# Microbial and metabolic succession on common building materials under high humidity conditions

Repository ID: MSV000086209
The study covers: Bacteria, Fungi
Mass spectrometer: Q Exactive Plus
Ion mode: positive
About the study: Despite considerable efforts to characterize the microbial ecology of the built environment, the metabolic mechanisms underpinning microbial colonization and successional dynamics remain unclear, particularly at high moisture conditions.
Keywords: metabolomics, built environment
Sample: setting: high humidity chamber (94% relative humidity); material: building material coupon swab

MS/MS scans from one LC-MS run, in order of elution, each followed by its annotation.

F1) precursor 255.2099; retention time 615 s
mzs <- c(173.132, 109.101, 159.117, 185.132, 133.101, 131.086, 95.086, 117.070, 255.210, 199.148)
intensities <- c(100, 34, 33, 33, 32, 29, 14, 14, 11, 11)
annotation <- c("C13H17+ (loss of C6H10)", "C8H13+ (loss of C11H14)", "C12H15+ (loss of C7H12)", "C14H17+ (loss of C5H10)", "C10H13+ (loss of C9H14)", "C10H11+ (loss of C9H16)", "C7H11+ (loss of C12H16)", "C9H9+ (loss of C10H18)", "C19H27+ precursor", "C15H19+ (loss of C4H8)")
Call: Composition C19H27+; not identified further.
Possible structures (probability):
- 18-Norabieta-8,11,13-trien-4-ol, CC(C)c1ccc2c(c1)CCC1C(C)(O)CCCC21C as [M+H-H2O]+ 38%
- C=C1CCCC2(C)c3ccc(C(C)C)cc3CCC12 as [M+H]+ 17%
- CC1=CCC2(C)c3ccc(C(C)C)cc3CCC2C1 as [M+H]+ 4%
- something else 41%

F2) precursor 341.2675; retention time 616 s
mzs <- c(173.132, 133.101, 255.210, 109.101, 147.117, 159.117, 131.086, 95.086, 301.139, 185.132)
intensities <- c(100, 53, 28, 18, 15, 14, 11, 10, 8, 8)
annotation <- c("C13H17+ (loss of C7H20O4)", "C10H13+", "C19H27+ (loss of CH10O4)", "C8H13+", "C11H15+ (loss of C9H22O4)", "C12H15+ (loss of C8H22O4)", "C10H11+", "C7H11+", NA, "C14H17+ (loss of C6H20O4)")
Call: Ion C20H37O4+, likely [M+H]+ of C20H36O4; structure open.
Possible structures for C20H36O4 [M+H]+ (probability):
- 4-[bis(4-hydroxycyclohexyl)methyl]-2-methoxycyclohexan-1-ol, COC1CC(C(C2CCC(O)CC2)C2CCC(O)CC2)CCC1O 7%
- CCCCCC(O)C=CC1CCC(O)C1CCC(C)CC(=O)OC 6%
- Prostaglandin F2.alpha. Alcohol, CCCCCC(O)C=CC1C(O)CC(O)C1CC=CCCCCO 5%
- something else 82%

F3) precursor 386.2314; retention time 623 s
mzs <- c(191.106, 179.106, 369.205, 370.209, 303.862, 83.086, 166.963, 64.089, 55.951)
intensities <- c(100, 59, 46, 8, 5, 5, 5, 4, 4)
annotation <- c("C12H15O2+ (loss of C11H17NO2)", "C11H15O2+", "C23H29O4+ (loss of NH3)", NA, NA, "C6H11+", NA, NA, NA)
Call: Tentative composition C23H32NO4+.

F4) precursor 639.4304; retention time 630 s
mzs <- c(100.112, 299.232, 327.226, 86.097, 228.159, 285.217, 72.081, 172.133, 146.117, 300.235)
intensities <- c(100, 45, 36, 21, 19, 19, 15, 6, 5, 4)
annotation <- c("C6H14N+", "C16H31N2O3+", NA, "C5H12N+", "C12H22NO3+", "C15H29N2O3+", "C4H10N+", "C9H18NO2+", "C7H16NO2+", NA)
Call: Ion C33H59N4O8+, likely [M+H]+ of C33H58N4O8; structure open. Class: Peptidomimetics.
Possible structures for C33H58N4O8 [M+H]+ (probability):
- Sporidesmolide-I, CC(C)CC1N=C(O)C(C(C)C)N=C(O)C(C(C)C)OC(=O)C(CC(C)C)N(C)C(=O)C(C(C)C)N=C(O)C(C(C)C)OC1=O 30%
- CC(C)CC1NC(=O)C(C(C)C)NC(=O)CC(C)COC(=O)C(CC(C)C)N(C)C(=O)C(C(C)C)NC(=O)C(C(C)C)OC1=O 15%
- something else 55%

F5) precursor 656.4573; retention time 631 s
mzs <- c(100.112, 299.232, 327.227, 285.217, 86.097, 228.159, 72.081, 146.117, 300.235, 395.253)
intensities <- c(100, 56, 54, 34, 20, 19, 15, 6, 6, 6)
annotation <- c("C6H14N+", "C16H31N2O3+", NA, "C15H29N2O3+", "C5H12N+", "C12H22NO3+", "C4H10N+", "C7H16NO2+", NA, NA)
Call: Ion C33H62N5O8+, likely [M+NH4]+ of C33H58N4O8; structure open. Class: Peptidomimetics.
Possible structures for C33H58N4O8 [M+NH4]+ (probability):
- CC(C)CC1NC(=O)C(C(C)C)NC(=O)CC(C)COC(=O)C(CC(C)C)N(C)C(=O)C(C(C)C)NC(=O)C(C(C)C)OC1=O 16%
- Sporidesmolide-I, CC(C)CC1N=C(O)C(C(C)C)N=C(O)C(C(C)C)OC(=O)C(CC(C)C)N(C)C(=O)C(C(C)C)N=C(O)C(C(C)C)OC1=O 7%
- something else 77%

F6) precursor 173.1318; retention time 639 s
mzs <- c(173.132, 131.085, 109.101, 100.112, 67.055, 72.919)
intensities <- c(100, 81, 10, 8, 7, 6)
annotation <- c("C13H17+ precursor", "C10H11+ (loss of C3H6)", "C8H13+ (loss of C5H4)", NA, "C5H7+ (loss of C8H10)", NA)
Call: Composition C13H17+; not identified further.

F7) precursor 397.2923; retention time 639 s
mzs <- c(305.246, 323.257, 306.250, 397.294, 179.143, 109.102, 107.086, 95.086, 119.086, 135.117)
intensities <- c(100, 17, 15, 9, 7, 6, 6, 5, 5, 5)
annotation <- c("C20H33O2+ (loss of C3H8O3)", "C20H35O3+ (loss of C3H6O2)", NA, "C23H41O5+ precursor", "C12H19O+", "C8H13+", "C8H11+", "C7H11+", "C9H11+", "C10H15+")
Call: Ion C23H41O5+, likely [M+H]+ of C23H40O5; structure open. Class: Fatty Acyls.
Possible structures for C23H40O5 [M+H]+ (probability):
- CCCCCc1oc(CCCCCCCCC(=O)OCC(O)CO)c(C)c1C (in silico) 14%
- CCCCCc1oc(CCCCCCCCC(=O)OC(CO)CO)c(C)c1C (in silico) 7%
- something else 79%

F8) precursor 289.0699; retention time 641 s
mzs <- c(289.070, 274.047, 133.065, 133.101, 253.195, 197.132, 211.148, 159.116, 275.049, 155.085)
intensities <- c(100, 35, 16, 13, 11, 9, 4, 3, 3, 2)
annotation <- c("C15H13O6+ precursor", "C14H10O6+•", "C9H9O+ (loss of C6H4O5)", NA, NA, NA, NA, NA, NA, "C12H11+ (loss of C3H2O6)")
Call: Ion C15H13O6+, likely [M+H]+ of C15H12O6; structure open. Class: Benzopyrans.

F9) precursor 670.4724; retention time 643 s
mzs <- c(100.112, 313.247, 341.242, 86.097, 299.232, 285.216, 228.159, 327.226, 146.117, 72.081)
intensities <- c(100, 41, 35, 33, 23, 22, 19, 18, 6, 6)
annotation <- c("C6H14N+", NA, "C16H31N5O3+•", "C5H12N+", NA, NA, "C12H22NO3+", "C15H29N5O3+•", "C7H16NO2+", "C4H10N+")
Call: Ion C34H64N5O8+, likely [M+NH4]+ of C34H60N4O8; structure open. Class: Peptidomimetics.
Possible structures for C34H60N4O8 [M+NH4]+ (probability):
- Sporidesmolide II, CCC(C)C1N=C(O)C(C(C)C)OC(=O)C(CC(C)C)N(C)C(=O)C(C(C)C)N=C(O)C(C(C)C)OC(=O)C(CC(C)C)N=C1O 26%
- something else 74%

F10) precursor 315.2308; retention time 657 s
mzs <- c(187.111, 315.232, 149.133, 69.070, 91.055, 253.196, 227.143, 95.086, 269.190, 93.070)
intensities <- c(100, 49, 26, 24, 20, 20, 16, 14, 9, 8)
annotation <- c("C13H15O+ (loss of C8H16O)", "C21H31O2+ precursor", "C11H17+ (loss of C10H14O2)", "C5H9+", "C7H7+", "C19H25+ (loss of C2H6O2)", "C16H19O+ (loss of C5H12O)", "C7H11+", "C19H25O+ (loss of C2H6O)", "C7H9+")
Call: Composition C21H31O2+; not identified further.

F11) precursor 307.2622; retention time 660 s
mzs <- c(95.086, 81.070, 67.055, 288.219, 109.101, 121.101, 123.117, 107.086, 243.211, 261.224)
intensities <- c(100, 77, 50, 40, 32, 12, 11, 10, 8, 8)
annotation <- c("C7H11+", "C6H9+", "C5H7+", NA, "C8H13+ (loss of C12H22O2)", "C9H13+ (loss of C11H22O2)", "C9H15+ (loss of C11H20O2)", "C8H11+", "C18H27+ (loss of C2H8O2)", NA)
Call: Composition C20H35O2+; not identified further.

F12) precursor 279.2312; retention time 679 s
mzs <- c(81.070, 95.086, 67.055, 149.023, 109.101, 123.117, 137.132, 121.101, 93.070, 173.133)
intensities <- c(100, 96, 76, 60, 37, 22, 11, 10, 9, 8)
annotation <- c("C6H9+ (loss of C12H22O2)", "C7H11+ (loss of C11H20O2)", "C5H7+", NA, "C8H13+ (loss of C10H18O2)", "C9H15+ (loss of C9H16O2)", "C10H17+ (loss of C8H14O2)", "C9H13+ (loss of C9H18O2)", "C7H9+ (loss of C11H22O2)", NA)
Call: Composition C18H31O2+; not identified further. Class: Fatty Acyls.

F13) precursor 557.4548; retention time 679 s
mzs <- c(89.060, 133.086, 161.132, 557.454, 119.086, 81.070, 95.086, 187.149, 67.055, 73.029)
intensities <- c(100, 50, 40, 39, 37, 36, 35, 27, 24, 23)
annotation <- c(NA, NA, "C12H17+", "C36H61O4+ precursor", "C9H11+", "C6H9+", "C7H11+", "C14H19+", "C5H7+", "C3H5O2+")
Call: Composition C36H61O4+; not identified further.

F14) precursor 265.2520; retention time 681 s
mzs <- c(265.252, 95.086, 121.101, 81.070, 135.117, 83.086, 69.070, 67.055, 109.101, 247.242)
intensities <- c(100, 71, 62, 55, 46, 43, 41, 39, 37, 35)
annotation <- c("C18H33O+ precursor", "C7H11+ (loss of C11H22O)", "C9H13+ (loss of C9H20O)", "C6H9+ (loss of C12H24O)", "C10H15+ (loss of C8H18O)", "C6H11+ (loss of C12H22O)", "C5H9+ (loss of C13H24O)", "C5H7+ (loss of C13H26O)", "C8H13+ (loss of C10H20O)", "C18H31+ (loss of H2O)")
Call: Composition C18H33O+; not identified further. Class: Fatty Acyls.

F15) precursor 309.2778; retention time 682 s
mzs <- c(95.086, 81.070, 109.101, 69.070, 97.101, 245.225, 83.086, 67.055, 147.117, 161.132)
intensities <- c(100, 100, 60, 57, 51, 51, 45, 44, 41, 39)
annotation <- c("C7H11+", "C6H9+", "C8H13+", "C5H9+", "C7H13+", NA, "C6H11+", "C5H7+", "C11H15+ (loss of C9H22O2)", "C12H17+ (loss of C8H20O2)")
Call: Composition C20H37O2+; not identified further. Class: Fatty Acyls.

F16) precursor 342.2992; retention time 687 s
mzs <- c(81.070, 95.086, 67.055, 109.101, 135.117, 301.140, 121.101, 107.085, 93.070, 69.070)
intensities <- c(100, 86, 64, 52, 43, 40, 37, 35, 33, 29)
annotation <- c("C6H9+", "C7H11+", "C5H7+", "C8H13+", "C10H15+", NA, "C9H13+", "C8H11+", "C7H9+", "C5H9+")
Call: Ion C20H40NO3+, likely [M+NH4]+ of C20H36O3; structure open.

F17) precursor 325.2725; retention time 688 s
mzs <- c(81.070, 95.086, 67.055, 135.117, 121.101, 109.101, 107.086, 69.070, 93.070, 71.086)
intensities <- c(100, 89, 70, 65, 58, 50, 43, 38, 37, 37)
annotation <- c("C6H9+", "C7H11+", "C5H7+", "C10H15+ (loss of C10H22O3)", "C9H13+", "C8H13+", "C8H11+", "C5H9+", "C7H9+", "C5H11+")
Call: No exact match. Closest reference: 8-hydroxy-8-(3-octyloxiran-2-yl)octanoic acid, CCCCCCCCC1OC1C(O)CCCCCCC(=O)O ([M+H-H2O]+ 297.2424), shifted by +28.0313 (+C2H4). Ion formula C20H37O3+. Probably C2H4 more (chain two carbons longer, or two methyls); the site is not known. The scaffold is a hypothesis.

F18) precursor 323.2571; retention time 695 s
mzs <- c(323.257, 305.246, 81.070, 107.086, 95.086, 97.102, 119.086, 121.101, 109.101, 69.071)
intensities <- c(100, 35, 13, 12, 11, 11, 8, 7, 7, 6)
annotation <- c("C20H35O3+ precursor", "C20H33O2+ (loss of H2O)", "C6H9+", "C8H11+", "C7H11+", "C7H13+", "C9H11+", "C9H13+", "C8H13+", "C5H9+")
Call: Ion C20H35O3+, likely [M+H]+ of C20H34O3; structure open.
Possible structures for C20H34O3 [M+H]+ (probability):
- CCCc1oc(CCCCCCCCCCC(=O)O)c(C)c1C 19%
- CCCCCc1oc(CCCCCCCCC(=O)O)c(C)c1C 10%
- something else 71%

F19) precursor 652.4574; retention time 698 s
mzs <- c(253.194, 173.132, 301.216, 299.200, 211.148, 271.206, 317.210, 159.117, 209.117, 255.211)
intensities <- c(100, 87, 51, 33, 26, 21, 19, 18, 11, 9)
annotation <- c("C19H25+", "C13H17+", "C20H29O2+", "C20H27O2+", "C16H19+", "C19H27O+", "C20H29O3+", "C12H15+", "C12H17O3+", "C19H27+")
Call: Ion C40H62NO6+, likely [M+NH4]+ of C40H58O6; structure open.

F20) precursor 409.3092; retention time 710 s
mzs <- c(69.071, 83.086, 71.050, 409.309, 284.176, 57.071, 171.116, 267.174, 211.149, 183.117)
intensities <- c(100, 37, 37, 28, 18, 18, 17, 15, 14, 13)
annotation <- c("C5H9+", "C6H11+", "C4H7O+", "C28H41O2+ precursor", "C19H24O2+•", "C4H9+", "C13H15+", "C19H23O+ (loss of C9H18O)", "C16H19+ (loss of C12H22O2)", "C14H15+")
Call: Composition C28H41O2+; not identified further.
Possible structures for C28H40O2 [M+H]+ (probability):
- Tricholimbrin C, Cc1c2c(cc3c1CCC1(C)C3C(=O)CC1C(C)C=CC(C)C(C)C)CCC(O)C2 7%
- Citreoanthrasteroide A, Cc1c2c(cc3c1C(=O)CC1(C)C3CCC1C(C)C=CC(C)C(C)C)CCC(O)C2 3%
- something else 90%
